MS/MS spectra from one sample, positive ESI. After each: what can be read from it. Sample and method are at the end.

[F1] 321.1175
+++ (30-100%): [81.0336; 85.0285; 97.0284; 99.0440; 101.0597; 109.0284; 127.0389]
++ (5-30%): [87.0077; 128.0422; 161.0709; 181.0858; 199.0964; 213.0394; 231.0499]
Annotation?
Composition C13H21O9+; not identified further. Estimated probability 0.99. RT = 0.6 min.
Peak formulas, by exact mass: m/z 231.0499 C9H11O7+ loss of C4H10O2; m/z 199.0964 C10H15O4+; m/z 181.0858 C10H13O3+; m/z 127.0389 C6H7O3+; m/z 109.0284 C6H5O2+; m/z 101.0597 C5H9O2+; m/z 99.0440 C5H7O2+; m/z 97.0284 C5H5O2+; m/z 87.0077 C3H3O3+; m/z 85.0285 C4H5O2+; m/z 81.0336 C5H5O+

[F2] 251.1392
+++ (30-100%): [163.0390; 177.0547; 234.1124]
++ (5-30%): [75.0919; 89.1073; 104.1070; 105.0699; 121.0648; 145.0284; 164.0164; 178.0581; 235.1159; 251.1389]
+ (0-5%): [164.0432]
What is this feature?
C13H19N2O3+; most likely C13H18N2O3 as [M+H]+. No structure assigned. Class: Cinnamic acids and derivatives. Estimated probability 0.95. RT = 0.9 min.
Peak formulas, by exact mass: m/z 251.1389 C13H19N2O3+ (precursor); m/z 234.1124 C13H16NO3+ loss of NH3; m/z 177.0547 C10H9O3+ loss of C3H10N2; m/z 163.0390 C9H7O3+ loss of C4H12N2; m/z 121.0648 C8H9O+; m/z 105.0699 C8H9+; m/z 104.1070 C5H14NO+; m/z 89.1073 C4H13N2+; m/z 75.0919 C3H11N2+
Chance of each structure for C13H18N2O3 [M+H]+: COc1cc(C=CC(=O)NCCCN)ccc1O (0.53); COc1ccc(C=CC(=O)NCCCN)cc1O (in silico) (0.05); none of these (0.42)

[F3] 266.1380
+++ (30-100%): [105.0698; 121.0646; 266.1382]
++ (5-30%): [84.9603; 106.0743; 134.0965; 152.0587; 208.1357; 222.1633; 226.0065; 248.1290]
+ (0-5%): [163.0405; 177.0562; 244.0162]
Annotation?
Composition C14H20NO4+; not identified further. Estimated probability 0.96. RT = 0.9 min.
Peak formulas, by exact mass: m/z 266.1382 C14H20NO4+ (precursor); m/z 248.1290 C14H18NO3+ loss of H2O; m/z 134.0965 C9H12N+; m/z 121.0646 C8H9O+; m/z 105.0698 C8H9+

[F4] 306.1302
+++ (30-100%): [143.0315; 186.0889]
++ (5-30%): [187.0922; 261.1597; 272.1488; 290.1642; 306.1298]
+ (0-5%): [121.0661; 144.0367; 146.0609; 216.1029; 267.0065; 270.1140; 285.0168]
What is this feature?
C14H21NNaO5+; most likely C14H21NO5 as [M+Na]+. No structure assigned. Estimated probability 0.99. RT = 0.9 min.
Peak formulas, by exact mass: m/z 306.1298 C14H21NNaO5+ (precursor); m/z 186.0889 C10H13NNaO+; m/z 143.0315 C4H8NaO4+
Chance of each structure for C14H21NO5 [M+Na]+: 3,4,5,6-tetrahydroxy-2-(2-phenylethylamino)hexanal, O=CC(NCCc1ccccc1)C(O)C(O)C(O)CO (0.19); none of these (0.81)

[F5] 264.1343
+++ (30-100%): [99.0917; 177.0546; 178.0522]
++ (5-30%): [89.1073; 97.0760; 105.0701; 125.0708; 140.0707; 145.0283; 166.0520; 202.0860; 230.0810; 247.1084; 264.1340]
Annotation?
C13H18N3O3+; most likely C13H17N3O3 as [M+H]+. No structure assigned. Estimated probability 0.83. RT = 0.9 min.
Peak formulas, by exact mass: m/z 264.1340 C13H18N3O3+ (precursor); m/z 247.1084 C13H15N2O3+ loss of NH3; m/z 202.0860 C12H12NO2+ loss of CH6N2O; m/z 177.0546 C10H9O3+ loss of C3H9N3; m/z 166.0520 C11H6N2+•; m/z 145.0283 C9H5O2+; m/z 140.0707 C7H10NO2+; m/z 125.0708 C6H9N2O+; m/z 105.0701 C8H9+; m/z 99.0917 C5H11N2+; m/z 97.0760 C5H9N2+; m/z 89.1073 C4H13N2+

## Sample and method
Sample origin: Zea mays with Bacillus subtilis
Mass spectrometer: Q-Exactive
Preparation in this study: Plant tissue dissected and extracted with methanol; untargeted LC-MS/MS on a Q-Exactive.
This injection: material: corn plant tissue; treatment: Bacillus subtilis inoculation; extract: methanol
Title: Corn-Bacillus Interaction V
